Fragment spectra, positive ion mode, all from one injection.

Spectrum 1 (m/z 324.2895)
strong (>30%): 62.0605 [C2H8NO+]
medium (5-30%): 81.0699 [C6H9+] 109.1012 [C8H13+] 324.2910 [C20H38NO2+ precursor] 133.1005 [C10H13+] 67.0546 [C5H7+] 159.1544 293.8379 129.9452 217.1838 91.1212
Annotation: [M+H]+ of NAE 18:2, C20H37NO2 (rule-based lipid annotation). Retention time: 6.9 min.

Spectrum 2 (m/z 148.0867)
strong (>30%): 148.0868 [C8H10N3+ precursor] 107.0603 [C6H7N2+]
medium (5-30%): 66.0341 [C4H4N+] 123.9643 80.9480 124.9683
weak (<5%): 64.9275 105.0699 80.0494 124.9597
Annotation: The ion is C8H10N3+. (p = 1.00). Retention time: 11.8 min.

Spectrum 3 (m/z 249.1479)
strong (>30%): 137.0596 [C8H9O2+]
medium (5-30%): 107.0851 [C8H11+] 81.0701 [C6H9+] 249.1466 [C15H21O3+ precursor] 79.0545 [C6H7+] 185.1322 [C14H17+] 231.1387 [C15H19O2+] 213.1279 [C15H17O+] 135.0806 [C9H11O+] 203.1425 [C14H19O+] 109.0648 [C7H9O+] 93.0700 [C7H9+] 111.0440 [C6H7O2+]
weak (<5%): 125.0598 [C7H9O2+] 95.0856 243.7440 121.0650 50.9673
Annotation: The ion is C15H21O3+. (p = 1.00). Retention time: 4.3 min.

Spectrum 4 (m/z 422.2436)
strong (>30%): 130.0651 [C9H8N+] 120.0809 [C8H10N+] 174.0913 [C11H12NO+] 191.1174 [C11H15N2O+] 156.0807 [C11H10N+]
medium (5-30%): 404.2338 [C25H30N3O2+] 204.1385 [C13H18NO+] 132.0807 [C9H10N+]
weak (<5%): 69.9916 [C2NO2+] 79.1031 76.1001
Annotation: Ion C25H32N3O3+, likely [M+H]+ of C25H31N3O3; structure open. (p = 0.78). Retention time: 4.8 min.

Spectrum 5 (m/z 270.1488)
strong (>30%): 121.0647 [C8H9O+] 138.0912 [C8H12NO+]
medium (5-30%): 105.0697 [C8H9+] 270.1479 [C17H20NO2+ precursor] 107.0491 175.0751
weak (<5%): 122.0675 225.0434 147.0806 251.1079
Annotation: Lipid FA 9:4 amide of tyramine (C17H19NO2, [M+H]+), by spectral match. Retention time: 4.1 min.

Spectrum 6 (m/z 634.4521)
strong (>30%): 89.0597 [C4H9O2+ from *CCOCCO] 133.0859 [C6H13O3+ from *CCOCCOCCO] 71.0858 [C5H11+ from *CCCCC]
medium (5-30%): 87.0442 [C4H7O2+] 291.2324 [C19H31O2+ from *CCOCCOc1ccc(CCCCCCCCC)cc1] 85.1014 [C6H13+ from *CCCCCC] 247.2055 [C17H27O+ from *CCOc1ccc(CCCCCCCCC)cc1] 177.1122 [C8H17O4+ from *CCOCCOCCOCCO] 121.0650 [C8H9O+] 57.0703 [C4H9+ from *CCCC] 165.0915 [C10H13O2+] 147.0805 [C10H11O+] 163.1109 [C11H15O+]
weak (<5%): 209.1183 73.9464 107.0705 [C4H11O3+ from *OCCOCCO]
Annotation: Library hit: Nonoxynol-9; C33H60O10; [M+NH4]+; C(COCCOCCOCCOc1ccc(CCCCCCCCC)cc1)OCCOCCOCCOCCOCCO. Retention time: 6.8 min.

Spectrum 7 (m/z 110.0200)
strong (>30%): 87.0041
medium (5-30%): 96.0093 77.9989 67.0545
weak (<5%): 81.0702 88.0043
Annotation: Not annotated. Retention time: 5.4 min.

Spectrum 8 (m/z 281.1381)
strong (>30%): 135.0805 [C9H11O+] 107.0856 [C8H11+] 69.0339 [C4H5O+]
medium (5-30%): 57.0340 [C3H5O+] 61.0289 [C2H5O2+] 91.0390 [C3H7O3+] 83.0494 [C5H7O+] 111.0441 [C6H7O2+] 119.0857 [C9H11+] 85.0285 [C4H5O2+] 129.0543 [C6H9O3+] 147.0654 [C6H11O4+] 81.0700 [C6H9+] 67.0546 [C5H7+]
weak (<5%): 281.1370 [C15H21O5+ precursor] 71.0493 [C4H7O+] 108.0886 55.0548
Annotation: The ion is C15H21O5+. (p = 1.00). Retention time: 5.5 min.
Structure candidates for C15H22O6 [M+H-H2O]+, most likely first: Cc1ccc(C2OC(CO)C(O)C(C(O)CO)O2)cc1C 27%; Cc1ccc(C2OCC(O)C(C(O)C(O)CO)O2)cc1C 9%; Cc1ccc(C2OCC(O)C(C(O)C(O)CO)O2)c(C)c1 7%; something else 57%

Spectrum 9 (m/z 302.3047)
strong (>30%): 302.3048 [C18H40NO2+ precursor]
medium (5-30%): 88.0757 [C4H10NO+] 284.2948 [C18H38NO+] 73.0286 [C3H5O2+] 156.1434 277.2112 70.0655 [C4H8N+]
Annotation: Tentative composition C18H40NO2+. (p = 0.71). Retention time: 11.9 min.
Structure candidates, most likely first: 2,2'-(Tetradecylimino)diethanol, CCCCCCCCCCCCCCN(CCO)CCO as [M+H]+ 23%; stearic acid, CCCCCCCCCCCCCCCCCC(=O)O as [M+NH4]+ 4%; something else 73%

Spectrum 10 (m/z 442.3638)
strong (>30%): 442.3640 [C24H48N3O4+ precursor] 298.2374 [C17H32NO3+]
medium (5-30%): 425.3380 [C24H45N2O4+] 270.2057 [C15H28NO3+] 128.1070 [C7H14NO+] 299.2401 156.1386 [C9H18NO+] 185.1649 [C10H21N2O+] 280.2268 [C17H30NO2+]
weak (<5%): 84.0808 [C5H10N+] 426.3380 72.0810 [C4H10N+] 81.0700 [C6H9+] 114.0915 [C6H12NO+] 424.3493 396.7366 58.9611 172.0221
Annotation: Ion C24H48N3O4+, likely [M+H]+ of C24H47N3O4; structure open. Class: Fatty Acyls. (p = 0.83). Retention time: 4.1 min.

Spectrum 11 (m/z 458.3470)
strong (>30%): 89.0597 121.0647 [C8H9O+] 133.0859 315.1797 [C16H27O6+] 165.0914 [C10H13O2+] 71.0858 [C5H11+] 85.1012 [C6H13+]
medium (5-30%): 57.0703 [C4H9+] 247.2063 [C17H27O+] 291.2314 147.0804 [C10H11O+] 209.1172 [C12H17O3+] 441.3210 [C25H45O6+] 93.0700 [C7H9+] 316.1836 163.1121 [C11H15O+] 336.0990 177.1124
Annotation: The ion is C25H48NO6+. Class: Benzene and substituted derivatives. (p = 1.00). Retention time: 6.9 min.

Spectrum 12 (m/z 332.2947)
strong (>30%): 105.0698 [C8H9+] 122.0964 [C8H12N+] 332.2955 [C22H38NO+ precursor]
medium (5-30%): 71.0857 [C5H11+] 57.0703 [C4H9+] 250.1581 114.0433 137.0408
Annotation: Ion C22H38NO+, likely [M+H]+ of C22H37NO; structure open. Class: Fatty Acyls. (p = 0.99). Retention time: 8.0 min.
Structure candidates for C22H37NO [M+H]+, most likely first: phenylethylamide 331, CCCCCCCCCCCCCC(=O)NCCc1ccccc1 30%; something else 70%

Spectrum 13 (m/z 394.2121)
strong (>30%): 130.0651 [C9H8N+] 174.0911 [C11H12NO+] 156.0810 [C11H10N+] 120.0807 [C8H10N+] 191.1176 [C11H15N2O+]
medium (5-30%): 176.1069 [C11H14NO+] 132.0809 [C9H10N+] 130.9133
Annotation: Ion C23H28N3O3+, likely [M+H]+ of C23H27N3O3; structure open. (p = 0.83). Retention time: 4.2 min.

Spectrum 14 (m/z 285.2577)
strong (>30%): 285.2578 [C21H33+ precursor] 95.0855 [C7H11+] 175.1481 [C13H19+] 149.1325 [C11H17+] 81.0700 [C6H9+]
medium (5-30%): 135.1168 [C10H15+] 109.1012 [C8H13+] 189.1636 [C14H21+] 161.1325 [C12H17+] 203.1795 [C15H23+] 121.1011 [C9H13+] 147.1166 [C11H15+] 107.0855 [C8H11+] 163.1483 [C12H19+] 123.1166 [C9H15+] 93.0699 [C7H9+] 133.1013 [C10H13+] 67.0546 [C5H7+]
Annotation: The ion is C21H33+. Class: Steroids and steroid derivatives. (p = 1.00). Retention time: 5.7 min.
Structure candidates, most likely first: pregnanediol, CC(O)C1CCC2C3CCC4CC(O)CCC4(C)C3CCC12C as [M+H-2H2O]+ 41%; 5alpha-pregnene-3beta-ol, C=CC1CCC2C3CCC4CC(O)CCC4(C)C3CCC12C as [M+H-H2O]+ 4%; something else 55%

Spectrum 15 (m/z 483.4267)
strong (>30%): 483.4266 [C27H55N4O3+ precursor]
medium (5-30%): 72.0810 [C4H10N+] 114.1026 [C5H12N3+] 378.3345 [C22H42N4O+•] 420.3580 [C25H46N3O2+]
weak (<5%): 396.3475 [C24H46NO3+] 324.2531 [C19H34NO3+] 115.0865 [C5H11N2O+] 325.2555 377.3531 [C24H45N2O+] 379.3408 123.1172 [C9H15+] 227.2644 229.2668 282.1400
Annotation: Ion C27H55N4O3+, likely [M+H]+ of C27H54N4O3; structure open. (p = 0.90). Retention time: 4.6 min.
Structure candidates for C27H54N4O3 [M+H]+, most likely first: N=C(N)NCCCCNC(=O)CCCCCCCCCCCCCCCCCCCCC(=O)O (in silico) 13%; CN(C)C(=N)NCCCCNC(=O)CCCCCCCCCCCCCCCCCCC(=O)O (in silico) 8%; something else 79%

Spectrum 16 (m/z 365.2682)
strong (>30%): 365.2686 [C22H37O4+ precursor]
medium (5-30%): 347.2574 [C22H35O3+]
weak (<5%): 126.1309 95.0853 [C7H11+] 241.9872 274.7067
Annotation: The ion is C22H37O4+. (p = 0.99). Retention time: 6.4 min.

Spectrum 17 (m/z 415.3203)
strong (>30%): 415.3201 [C27H43O3+ precursor] 119.0856 [C9H11+] 215.1794 [C16H23+]
medium (5-30%): 397.3110 [C27H41O2+] 137.0570 123.0411 317.2441 139.1121 [C9H15O+] 167.1069 [C10H15O2+] 401.0224 216.1808 135.1174 [C10H15+] 346.2249 252.9857
weak (<5%): 125.0962 [C8H13O+] 69.0701 [C5H9+]
Annotation: The ion is C27H43O3+. (p = 0.93). Retention time: 7.4 min.
Structure candidates for C27H42O3 [M+H]+, most likely first: 25-hydroxy-24-oxocalciol, C=C1CCC(O)CC1=CC=C1CCCC2(C)C1CCC2C(C)CCC(=O)C(C)(C)O 13%; something else 87%

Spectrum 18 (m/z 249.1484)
strong (>30%): 137.0597 [C8H9O2+]
medium (5-30%): 107.0858 [C8H11+] 81.0700 [C6H9+] 111.0441 [C6H7O2+] 79.0543 [C6H7+] 109.0649 [C7H9O+] 185.1324 [C14H17+] 249.1477 [C15H21O3+ precursor] 203.1430 [C14H19O+] 135.0806 [C9H11O+] 151.0746 [C9H11O2+] 119.0858 [C9H11+]
weak (<5%): 95.0853 [C7H11+] 125.0595 [C7H9O2+] 157.1011 200.0704 175.1462 147.0806
Annotation: The ion is C15H21O3+. (p = 1.00). Retention time: 5.1 min.

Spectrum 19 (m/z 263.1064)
strong (>30%): 263.1063 [C18H15O2+ precursor] 245.0958 [C18H13O+]
medium (5-30%): 235.1117 [C17H15O+] 135.0437 [C8H7O2+] 248.0833 [C17H12O2+•] 217.1005 [C17H13+] 119.0488 [C8H7O+]
weak (<5%): 91.0541 [C7H7+] 220.0883 261.0908 233.0957 [C17H13O+] 107.0489 [C7H7O+] 64.9777 137.0151 169.0651 [C12H9O+] 236.1136 77.9755 227.0856 [C18H11+]
Annotation: Ion C18H15O2+, likely [M+H]+ of C18H14O2; structure open. (p = 0.71). Retention time: 4.2 min.

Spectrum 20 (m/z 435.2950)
strong (>30%): 155.0702 [C8H11O3+] 89.0598 [C4H9O2+] 163.1327 [C8H19O3+ from *OCCOCCOCCCC] 145.1221 [C8H17O2+ from *CCOCCOCCCC]
medium (5-30%): 107.0701 [C4H11O3+] 173.0809 [C8H13O4+] 57.0704 [C4H9+ from *CCCC] 111.0438 [C6H7O2+] 217.1081 157.0859 [C8H13O3+] 256.2130 317.1963 [C16H29O6+ from *CCOC(=O)CCCCC(=O)OCCOCCOCCCC] 101.0962 [C6H13O+ from *CCOCCCC] 55.0547 [C4H7+] 302.0109 201.7909 355.3802 200.1861
Annotation: [M+H]+, C22H42O8, CCCCOCCOCCOC(=O)CCCCC(=O)OCCOCCOCCCC, Bis[2-(2-butoxyethoxy)ethyl] hexandioate [level 2]. Retention time: 6.3 min.

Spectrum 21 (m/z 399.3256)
strong (>30%): 399.3259 [C27H43O2+ precursor] 161.1325 [C12H17+] 95.0856 [C7H11+] 135.1167 [C10H15+] 81.0700 [C6H9+]
medium (5-30%): 147.1167 [C11H15+] 107.0855 [C8H11+] 121.1012 [C9H13+] 109.1011 [C8H13+] 133.1011 [C10H13+] 215.1797 [C16H23+] 149.1323 [C11H17+] 175.1479 [C13H19+] 64.9778 105.0697 [C8H9+] 289.2166 [C19H29O2+] 123.1167 [C9H15+] 229.1947 [C17H25+]
Annotation: Ion C27H43O2+, likely [M+H-2H2O]+ of C27H46O4; structure open. Class: Steroids and steroid derivatives. (p = 0.72). Retention time: 6.7 min.
Structure candidates, most likely first: 3beta,7beta-Dihydroxy-5beta-cholestan-26-oic acid, CC(CCCC(C)C1CCC2C3C(O)CC4CC(O)CCC4(C)C3CCC12C)C(=O)O as [M+H-2H2O]+ 21%; 3-hydroxy-5-cholestenoic acid, CC(CCCC(C)C1CCC2C3CC=C4CC(O)CCC4(C)C3CCC12C)C(=O)O as [M+H-H2O]+ 20%; something else 59%

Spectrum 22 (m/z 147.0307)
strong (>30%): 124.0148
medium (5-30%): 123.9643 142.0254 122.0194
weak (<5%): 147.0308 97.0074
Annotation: No confident match or formula. Retention time: 6.1 min.

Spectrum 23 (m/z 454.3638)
strong (>30%): 454.3635 [C25H48N3O4+ precursor] 296.2219 [C17H30NO3+]
medium (5-30%): 437.3376 [C25H45N2O4+] 142.1228 [C8H16NO+] 297.2258 278.2115 [C17H28NO2+] 336.9768 438.3406 277.7505 167.9468
Annotation: Tentative composition C25H48N3O4+. (p = 0.80). Retention time: 4.2 min.

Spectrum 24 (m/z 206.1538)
strong (>30%): 105.0699 [C8H9+] 122.0965 [C8H12N+]
medium (5-30%): 206.1544 [C13H20NO+ precursor] 57.0704 [C4H9+] 85.0649 [C5H9O+] 164.0469
weak (<5%): 179.0701 119.0493 [C8H7O+] 192.0421 147.0445 151.0752
Annotation: Ion C13H20NO+, likely [M+H]+ of C13H19NO; structure open. Class: Fatty Acyls. (p = 0.97). Retention time: 4.5 min.
Structure candidates for C13H19NO [M+H]+, most likely first: N-(2-phenylethyl)pentanamide, CCCCC(=O)NCCc1ccccc1 19%; 3-methyl-n-(2-phenylethyl)butanamide, CC(C)CC(=O)NCCc1ccccc1 19%; 2-Methylbutyric acid 2-phenylethylamide, CCC(C)C(=O)NCCc1ccccc1 3%; something else 59%

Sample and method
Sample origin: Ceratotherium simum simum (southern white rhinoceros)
Acquired on: Q Exactive
Preparation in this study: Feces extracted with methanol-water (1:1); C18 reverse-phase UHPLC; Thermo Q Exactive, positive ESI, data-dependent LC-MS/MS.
This injection: health: healthy; extract: methanol-water (1:1); method: C18 reverse phase, positive ESI, Q Exactive; material: feces; sex: female
Study: SD Zoo - Rhino fecal samples 2019
Tags: Rhino, fecal
